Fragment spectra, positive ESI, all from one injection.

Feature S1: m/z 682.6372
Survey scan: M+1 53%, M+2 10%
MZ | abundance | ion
664.6226 | 100 | C42H82NO4+
262.2507 | 43 | 
665.6314 | 43 | 
682.6362 | 36 | C42H84NO5+ precursor
280.2665 | 30 | 
646.6115 | 14 | C42H80NO3+
666.6318 | 13 | 
298.2722 | 12 | C18H36NO2+
280.2549 | 10 | 
263.2472 | 6 | 
111.1173 | 5 | C8H15+
628.5933 | 5 | 
647.6321 | 5 | 
263.2600 | 4 | 
Call: Likely formula C42H83NO5 ([M+H]+, ion C42H84NO5+). Likely class: Sphingolipids. Retention 338 s. Energy setting: 20.

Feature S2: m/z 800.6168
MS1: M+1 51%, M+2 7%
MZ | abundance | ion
659.5989 | 100 | C43H79O4+
660.5990 | 59 | 
661.6171 | 7 | C43H81O4+
661.5862 | 5 | C39H82O5P+
662.6229 | 4 | 
337.2716 | 3 | 
673.6245 | 2 | 
124.1240 | 2 | 
323.3363 | 2 | 
Call: [M+H]+ of PE 40:2, C45H86NO8P (rule-based lipid annotation). Retention 337 s. Energy setting: 20.

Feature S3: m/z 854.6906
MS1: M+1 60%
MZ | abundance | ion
397.3835 | 100 | C29H49+
395.3655 | 34 | C29H47+
398.3865 | 31 | 
161.1312 | 11 | 
147.1153 | 10 | 
396.3735 | 9 | 
175.1464 | 8 | 
854.6951 | 7 | C53H92NO7+ precursor
399.3972 | 7 | C29H51+
257.2228 | 6 | 
407.2669 | 6 | 
135.1172 | 5 | C10H15+
149.1318 | 5 | C11H17+
203.1768 | 4 | 
Call: Likely formula C53H88O7 ([M+NH4]+, ion C53H92NO7+). Likely class: Steroids and steroid derivatives. Retention 339 s. Energy setting: 20.
Structure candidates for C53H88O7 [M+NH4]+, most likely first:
  0.15 CCCCCC=CCC=CCC=CCCCCC(=O)OCC1OC(OC2CCC3(C)C(=CCC4C3CCC3(C)C(C(C)CCC(CC)C(C)C)CCC43)C2)C(O)C(O)C1O (in silico)
  0.85 other

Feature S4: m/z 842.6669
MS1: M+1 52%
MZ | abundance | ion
184.0733 | 100 | C5H15NO4P+
842.6650 | 27 | C48H93NO8P+ precursor
185.0787 | 5 | 
185.0663 | 3 | 
Call: Fragments are those of a phosphatidylcholine. Mass fits PC 40:2, C48H92NO8P, as [M+H]+. Retention 343 s. Energy setting: 20.

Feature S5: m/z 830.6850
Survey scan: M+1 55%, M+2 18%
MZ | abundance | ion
395.3657 | 100 | C29H47+
401.2854 | 25 | C29H37O+
396.3651 | 21 | C28H46N+
257.2190 | 17 | 
109.0992 | 14 | 
397.3843 | 12 | C29H49+
297.2620 | 11 | 
215.1816 | 9 | 
398.3871 | 9 | 
189.1657 | 9 | 
201.1671 | 9 | 
298.2603 | 8 | 
271.2435 | 8 | C20H31+
239.2333 | 7 | 
Call: The ion is C51H92NO7+. Likely class: Steroids and steroid derivatives. Retention 353 s. Energy setting: 20.

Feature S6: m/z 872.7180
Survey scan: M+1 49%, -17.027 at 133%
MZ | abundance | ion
710.6656 | 100 | C44H88NO5+
692.6569 | 87 | C44H86NO4+
593.2773 | 43 | 
594.2781 | 35 | 
693.6595 | 33 | 
711.6824 | 26 | C45H91O5+
533.2595 | 24 | 
280.2634 | 20 | C18H34NO+
262.2483 | 13 | 
592.2687 | 13 | 
404.7858 | 13 | 
534.2550 | 12 | 
687.6464 | 12 | C42H87O6+
687.6147 | 12 | C41H83O7+
Call: Likely formula C50H97NO10 ([M+H]+, ion C50H98NO10+). Retention 344 s. Energy setting: 20.

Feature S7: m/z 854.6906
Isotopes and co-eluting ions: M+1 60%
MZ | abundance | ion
397.3831 | 100 | C29H49+
398.3832 | 41 | 
395.3673 | 31 | C29H47+
396.3736 | 13 | 
161.1315 | 10 | C12H17+
147.1186 | 8 | 
243.2069 | 7 | 
255.2112 | 7 | C19H27+
135.1165 | 6 | C10H15+
297.2545 | 6 | 
257.2254 | 6 | C19H29+
184.0749 | 6 | C12H10NO+
389.2756 | 5 | 
407.2790 | 5 | C24H39O5+
Call: Likely formula C53H88O7 ([M+NH4]+, ion C53H92NO7+). Retention 338 s. Energy setting: 20.
Structure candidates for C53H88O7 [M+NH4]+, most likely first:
  0.15 CCCCCC=CCC=CCC=CCCCCC(=O)OCC1OC(OC2CCC3(C)C(=CCC4C3CCC3(C)C(C(C)CCC(CC)C(C)C)CCC43)C2)C(O)C(O)C1O (in silico)
  0.85 other

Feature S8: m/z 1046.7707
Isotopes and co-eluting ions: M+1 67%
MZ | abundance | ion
425.3981 | 100 | C27H53O3+
337.2730 | 83 | C21H37O3+
687.6284 | 58 | C45H83O4+
688.6261 | 40 | C44H82NO4+
338.2792 | 16 | 
426.4139 | 15 | 
705.6345 | 10 | C45H85O5+
266.2339 | 8 | 
706.6467 | 7 | 
338.2567 | 7 | 
426.3844 | 6 | 
443.4027 | 6 | 
263.2327 | 5 | 
689.6357 | 5 | 
Call: Formula only (level 4): ion C57H108NO15+; adduct uncertain. Retention 349 s. Energy setting: 20.

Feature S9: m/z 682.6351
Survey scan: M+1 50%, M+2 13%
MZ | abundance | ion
664.6242 | 100 | C42H82NO4+
665.6310 | 45 | 
262.2533 | 38 | C18H32N+
280.2624 | 32 | C18H34NO+
682.6385 | 31 | C42H84NO5+ precursor
646.6129 | 21 | C42H80NO3+
298.2741 | 12 | C18H36NO2+
647.6178 | 11 | 
263.2448 | 8 | 
666.6353 | 8 | 
245.2234 | 5 | 
384.3956 | 4 | 
281.2607 | 4 | 
263.2618 | 4 | 
Call: Likely formula C42H83NO5 ([M+H]+, ion C42H84NO5+). Likely class: Sphingolipids. Retention 340 s. Energy setting: 20.

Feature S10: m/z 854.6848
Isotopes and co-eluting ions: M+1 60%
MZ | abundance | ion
395.3664 | 100 | C29H47+
255.2119 | 43 | C19H27+
396.3633 | 29 | C28H46N+
389.2736 | 19 | C27H35NO+•
311.2732 | 13 | C23H35+
184.0682 | 12 | 
371.2562 | 8 | C24H35O3+
139.1467 | 8 | 
149.1316 | 8 | C11H17+
269.2186 | 7 | 
175.1481 | 7 | C13H19+
215.1827 | 7 | 
109.1033 | 6 | 
407.2847 | 6 | 
Call: The ion is C53H92NO7+. Likely class: Steroids and steroid derivatives. Retention 348 s. Energy setting: 20.

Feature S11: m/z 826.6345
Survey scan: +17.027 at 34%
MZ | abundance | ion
685.6166 | 100 | C45H81O4+
686.6230 | 61 | C41H85NO4P+
648.6275 | 38 | C42H82NO3+
666.6544 | 20 | C46H84NO+
687.6283 | 17 | 
666.6201 | 16 | C45H80NO2+
667.6522 | 12 | 
648.8481 | 6 | 
649.6356 | 6 | 
264.2426 | 6 | 
649.6119 | 5 | C42H81O4+
544.0690 | 4 | 
184.0727 | 4 | 
282.2878 | 4 | 
Call: Fragments are those of a phosphatidylethanolamine. Mass fits PE 42:3, C47H88NO8P, as [M+H]+. Retention 336 s. Energy setting: 20.

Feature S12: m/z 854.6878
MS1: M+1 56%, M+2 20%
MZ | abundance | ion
397.3832 | 100 | C29H49+
395.3661 | 33 | C29H47+
398.3894 | 30 | 
297.2508 | 12 | 
299.2790 | 10 | 
184.0733 | 8 | 
216.1815 | 8 | 
147.1167 | 8 | C11H15+
259.1713 | 6 | C17H23O2+
396.3786 | 6 | 
161.1359 | 6 | 
135.1192 | 6 | 
173.1231 | 6 | 
854.6766 | 6 | 
Call: Likely formula C53H88O7 ([M+NH4]+, ion C53H92NO7+). Retention 342 s. Energy setting: 20.
Structure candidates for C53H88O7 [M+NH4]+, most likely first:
  0.15 CCCCCC=CCC=CCC=CCCCCC(=O)OCC1OC(OC2CCC3(C)C(=CCC4C3CCC3(C)C(C(C)CCC(CC)C(C)C)CCC43)C2)C(O)C(O)C1O (in silico)
  0.85 other

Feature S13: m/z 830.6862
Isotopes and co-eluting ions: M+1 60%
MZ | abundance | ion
395.3681 | 100 | C29H47+
396.3667 | 47 | 
397.3822 | 36 | C29H49+
401.2950 | 35 | C25H39NO3+•
395.3457 | 34 | 
257.2284 | 25 | 
401.2757 | 18 | 
297.2547 | 18 | 
398.3845 | 16 | 
163.1443 | 15 | 
688.6345 | 15 | 
311.2739 | 14 | C23H35+
383.2830 | 13 | C25H37NO2+•
162.1356 | 10 | 
Call: The ion is C51H92NO7+. Likely class: Steroids and steroid derivatives. Retention 351 s. Energy setting: 20.

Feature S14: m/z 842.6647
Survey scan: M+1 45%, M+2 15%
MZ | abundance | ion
184.0734 | 100 | C5H15NO4P+
842.6648 | 30 | C48H93NO8P+ precursor
185.0766 | 9 | 
Call: Level 3: PC 40:2 | C48H92NO8P | [M+H]+. Retention 340 s. Energy setting: 20.

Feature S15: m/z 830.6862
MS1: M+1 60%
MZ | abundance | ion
395.3680 | 100 | C29H47+
147.1177 | 32 | C11H15+
396.3830 | 24 | C25H50NO2+
297.2587 | 23 | C22H33+
401.2912 | 21 | C22H41O6+
283.2393 | 21 | 
397.3891 | 21 | 
396.3595 | 15 | 
240.2390 | 13 | 
161.1329 | 11 | C12H17+
383.2791 | 10 | C22H39O5+
397.3664 | 10 | C25H49O3+
239.2321 | 9 | 
137.1270 | 8 | 
Call: The ion is C51H92NO7+. Likely class: Steroids and steroid derivatives. Retention 352 s. Energy setting: 20.

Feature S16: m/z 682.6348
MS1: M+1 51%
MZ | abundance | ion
664.6246 | 100 | C42H82NO4+
665.6312 | 45 | 
280.2618 | 41 | C18H34NO+
682.6328 | 33 | C42H84NO5+ precursor
262.2548 | 30 | C18H32N+
298.2759 | 16 | C18H36NO2+
666.6375 | 12 | 
646.6272 | 12 | 
263.2416 | 9 | 
646.5992 | 9 | 
281.2637 | 8 | 
384.3784 | 7 | 
245.2281 | 7 | C18H29+
647.6312 | 7 | 
Call: Likely formula C42H83NO5 ([M+H]+, ion C42H84NO5+). Likely class: Sphingolipids. Retention 344 s. Energy setting: 20.

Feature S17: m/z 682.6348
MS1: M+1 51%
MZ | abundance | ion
664.6277 | 100 | C42H82NO4+
280.2616 | 40 | C18H34NO+
665.6288 | 39 | 
262.2531 | 39 | C18H32N+
682.6331 | 33 | C42H84NO5+ precursor
646.6206 | 19 | 
298.2736 | 10 | C18H36NO2+
263.2426 | 10 | 
666.6292 | 8 | 
647.6252 | 8 | 
281.2621 | 6 | 
263.2579 | 5 | 
384.3779 | 5 | 
628.5975 | 5 | 
Call: Likely formula C42H83NO5 ([M+H]+, ion C42H84NO5+). Likely class: Sphingolipids. Retention 343 s. Energy setting: 20.

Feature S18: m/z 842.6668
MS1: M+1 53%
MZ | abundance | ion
184.0746 | 100 | 
842.6566 | 28 | C48H93NO8P+ precursor
409.3750 | 19 | 
217.1944 | 9 | C16H25+
401.2928 | 8 | 
185.0802 | 8 | 
383.3566 | 6 | 
660.5847 | 5 | 
659.5955 | 5 | C43H79O4+
205.1943 | 5 | C15H25+
383.3726 | 4 | 
219.2096 | 3 | 
109.1005 | 2 | 
177.1711 | 2 | 
Call: PC 40:2, C48H92NO8P, [M+H]+; phosphatidylcholine by its class-specific fragments. Retention 354 s. Energy setting: 20.

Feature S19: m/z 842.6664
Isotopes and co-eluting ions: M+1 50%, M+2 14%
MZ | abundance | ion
184.0729 | 100 | C5H15NO4P+
842.6682 | 24 | C48H93NO8P+ precursor
185.0739 | 5 | 
659.5927 | 4 | 
Call: Likely formula C48H92NO8P ([M+H]+, ion C48H93NO8P+). Likely class: Glycerophospholipids. Retention 338 s. Energy setting: 20.

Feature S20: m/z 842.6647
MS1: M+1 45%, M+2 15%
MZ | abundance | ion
184.0736 | 100 | C5H15NO4P+
842.6666 | 35 | C48H93NO8P+ precursor
185.0777 | 10 | 
184.0505 | 2 | 
659.5783 | 2 | 
580.4062 | 2 | 
Call: Level 3: PC 40:2 | C48H92NO8P | [M+H]+. Retention 341 s. Energy setting: 20.

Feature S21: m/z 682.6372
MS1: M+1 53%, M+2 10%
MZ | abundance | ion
664.6254 | 100 | C42H82NO4+
665.6270 | 48 | 
280.2641 | 39 | C18H34NO+
682.6378 | 35 | C42H84NO5+ precursor
262.2535 | 33 | C18H32N+
646.6118 | 21 | C42H80NO3+
262.2410 | 17 | 
298.2724 | 16 | C18H36NO2+
666.6348 | 15 | 
263.2378 | 10 | C18H31O+
647.6182 | 9 | 
281.2672 | 8 | 
263.2576 | 6 | 
384.3861 | 5 | C24H50NO2+
Call: Likely formula C42H83NO5 ([M+H]+, ion C42H84NO5+). Likely class: Sphingolipids. Retention 339 s. Energy setting: 20.

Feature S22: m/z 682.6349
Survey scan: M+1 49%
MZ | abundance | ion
664.6248 | 100 | C42H82NO4+
665.6267 | 46 | 
262.2539 | 40 | C18H32N+
280.2639 | 36 | C18H34NO+
682.6329 | 34 | C42H84NO5+ precursor
646.6170 | 19 | C42H80NO3+
298.2765 | 13 | 
666.6290 | 12 | 
263.2547 | 9 | 
281.2664 | 7 | 
647.6161 | 7 | 
263.2348 | 6 | 
384.3810 | 5 | C24H50NO2+
119.0860 | 5 | C9H11+
Call: Likely formula C42H83NO5 ([M+H]+, ion C42H84NO5+). Likely class: Sphingolipids. Retention 342 s. Energy setting: 20.

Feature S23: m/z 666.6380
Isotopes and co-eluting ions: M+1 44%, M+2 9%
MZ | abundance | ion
648.6298 | 100 | C42H82NO3+
666.6405 | 54 | C42H84NO4+ precursor
649.6324 | 46 | 
262.2511 | 36 | C18H32N+
298.2723 | 29 | C18H36NO2+
280.2624 | 25 | C18H34NO+
630.6141 | 15 | C42H80NO2+
316.2856 | 14 | C18H38NO3+
368.3899 | 13 | C24H50NO+
650.6423 | 11 | 
650.6032 | 9 | 
263.2404 | 8 | 
631.6232 | 6 | 
281.2639 | 5 | 
Call: The ion is C42H84NO4+. Retention 354 s. Energy setting: 20.

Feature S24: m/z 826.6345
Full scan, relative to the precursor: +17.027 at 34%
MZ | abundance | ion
685.6151 | 100 | C45H81O4+
686.6207 | 46 | 
648.6296 | 26 | C42H82NO3+
666.6317 | 10 | 
687.6222 | 9 | 
648.4911 | 7 | 
685.5527 | 6 | C40H78O6P+
649.6365 | 5 | 
687.4600 | 5 | 
667.6244 | 4 | C42H83O5+
189.1714 | 4 | 
137.1332 | 3 | 
184.0688 | 3 | 
713.6556 | 3 | 
Call: [M+H]+ of PE 42:3, C47H88NO8P (rule-based lipid annotation). Retention 337 s. Energy setting: 20.

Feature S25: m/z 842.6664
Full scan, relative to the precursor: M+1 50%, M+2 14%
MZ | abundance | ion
184.0726 | 100 | C5H15NO4P+
842.6672 | 30 | C48H93NO8P+ precursor
185.0763 | 4 | 
659.6095 | 3 | 
Call: Likely formula C48H92NO8P ([M+H]+, ion C48H93NO8P+). Retention 339 s. Energy setting: 20.

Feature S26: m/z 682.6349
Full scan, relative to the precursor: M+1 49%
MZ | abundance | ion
664.6256 | 100 | C42H82NO4+
665.6285 | 64 | 
682.6351 | 42 | C42H84NO5+ precursor
262.2535 | 39 | C18H32N+
280.2644 | 36 | C18H34NO+
646.6154 | 23 | C42H80NO3+
298.2737 | 15 | C18H36NO2+
666.6280 | 13 | 
647.6229 | 11 | 
263.2566 | 10 | 
281.2665 | 10 | 
245.2275 | 6 | C18H29+
263.2365 | 6 | C18H31O+
384.3922 | 5 | 
Call: Likely formula C42H83NO5 ([M+H]+, ion C42H84NO5+). Likely class: Sphingolipids. Retention 342 s. Energy setting: 20.

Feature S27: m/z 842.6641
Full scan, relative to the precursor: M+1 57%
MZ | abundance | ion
184.0742 | 100 | C5H15NO4P+
842.6624 | 31 | C48H93NO8P+ precursor
149.1265 | 6 | 
185.0767 | 5 | 
659.5956 | 2 | 
Call: [M+H]+ of PC 40:2, C48H92NO8P (rule-based lipid annotation). Retention 342 s. Energy setting: 20.

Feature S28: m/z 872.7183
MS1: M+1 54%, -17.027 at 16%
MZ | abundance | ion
710.6666 | 100 | C44H88NO5+
692.6608 | 65 | 
593.2697 | 56 | 
711.6732 | 52 | 
693.6611 | 32 | 
594.2722 | 26 | 
692.6345 | 20 | C47H82NO2+
533.2639 | 16 | 
280.2655 | 16 | C18H34NO+
534.2526 | 11 | 
688.6331 | 9 | 
595.2977 | 9 | 
712.6588 | 9 | C47H86NO3+
534.2862 | 8 | 
Call: Likely formula C50H97NO10 ([M+H]+, ion C50H98NO10+). Likely class: Sphingolipids. Retention 346 s. Energy setting: 20.

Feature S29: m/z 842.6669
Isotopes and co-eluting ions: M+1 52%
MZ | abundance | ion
184.0725 | 100 | C5H15NO4P+
842.6629 | 36 | C48H93NO8P+ precursor
383.3718 | 7 | 
659.5853 | 5 | 
185.0781 | 3 | 
Call: Fragments are those of a phosphatidylcholine. Mass fits PC 40:2, C48H92NO8P, as [M+H]+. Retention 344 s. Energy setting: 20.

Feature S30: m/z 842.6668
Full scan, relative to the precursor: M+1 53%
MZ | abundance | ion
184.0739 | 100 | C5H15NO4P+
659.5961 | 20 | C43H79O4+
842.6733 | 17 | C48H93NO8P+ precursor
409.3911 | 15 | 
185.0759 | 6 | 
658.5843 | 5 | 
383.3514 | 5 | C24H47O3+
401.2889 | 4 | 
125.1263 | 4 | 
383.3854 | 3 | 
303.2150 | 3 | 
299.2799 | 2 | 
Call: PC 40:2, C48H92NO8P, [M+H]+; phosphatidylcholine by its class-specific fragments. Retention 354 s. Energy setting: 20.

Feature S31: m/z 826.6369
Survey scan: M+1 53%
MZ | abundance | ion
685.6151 | 100 | C45H81O4+
686.6168 | 55 | C41H85NO4P+
687.6047 | 15 | C41H84O5P+
682.9985 | 5 | 
134.1074 | 3 | 
377.2671 | 3 | 
304.2598 | 3 | 
685.5361 | 3 | 
111.1185 | 3 | 
135.1182 | 2 | 
Call: Likely formula C47H88NO8P ([M+H]+, ion C47H89NO8P+). Retention 347 s. Energy setting: 20.

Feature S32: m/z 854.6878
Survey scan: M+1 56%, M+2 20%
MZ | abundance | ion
397.3821 | 100 | C29H49+
395.3617 | 30 | 
398.3889 | 24 | C29H50+•
396.3645 | 9 | 
184.0754 | 7 | C12H10NO+
135.1189 | 7 | 
395.3442 | 7 | 
175.1476 | 6 | C13H19+
149.1301 | 6 | 
161.1335 | 6 | C12H17+
407.2807 | 6 | C24H39O5+
147.1154 | 5 | 
389.2540 | 5 | C20H37O7+
257.2287 | 5 | 
Call: Likely formula C53H88O7 ([M+NH4]+, ion C53H92NO7+). Retention 342 s. Energy setting: 20.
Structure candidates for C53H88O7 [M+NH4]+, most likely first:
  0.15 CCCCCC=CCC=CCC=CCCCCC(=O)OCC1OC(OC2CCC3(C)C(=CCC4C3CCC3(C)C(C(C)CCC(CC)C(C)C)CCC43)C2)C(O)C(O)C1O (in silico)
  0.85 other

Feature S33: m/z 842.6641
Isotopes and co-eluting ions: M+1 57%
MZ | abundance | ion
184.0731 | 100 | C5H15NO4P+
842.6708 | 26 | C48H93NO8P+ precursor
185.0770 | 7 | 
657.5922 | 3 | 
Call: PC 40:2, C48H92NO8P, [M+H]+; phosphatidylcholine by its class-specific fragments. Retention 342 s. Energy setting: 20.

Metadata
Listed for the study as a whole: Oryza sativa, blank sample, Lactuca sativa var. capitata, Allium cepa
Instrument: Waters Xevo G2 Q-Tof
Run details: cultivar: Okayama saradana; organism: Lactuca sativa var. capitata; tissue: leaf, stem base; growth med: soil (promix and vermiculite)
Project: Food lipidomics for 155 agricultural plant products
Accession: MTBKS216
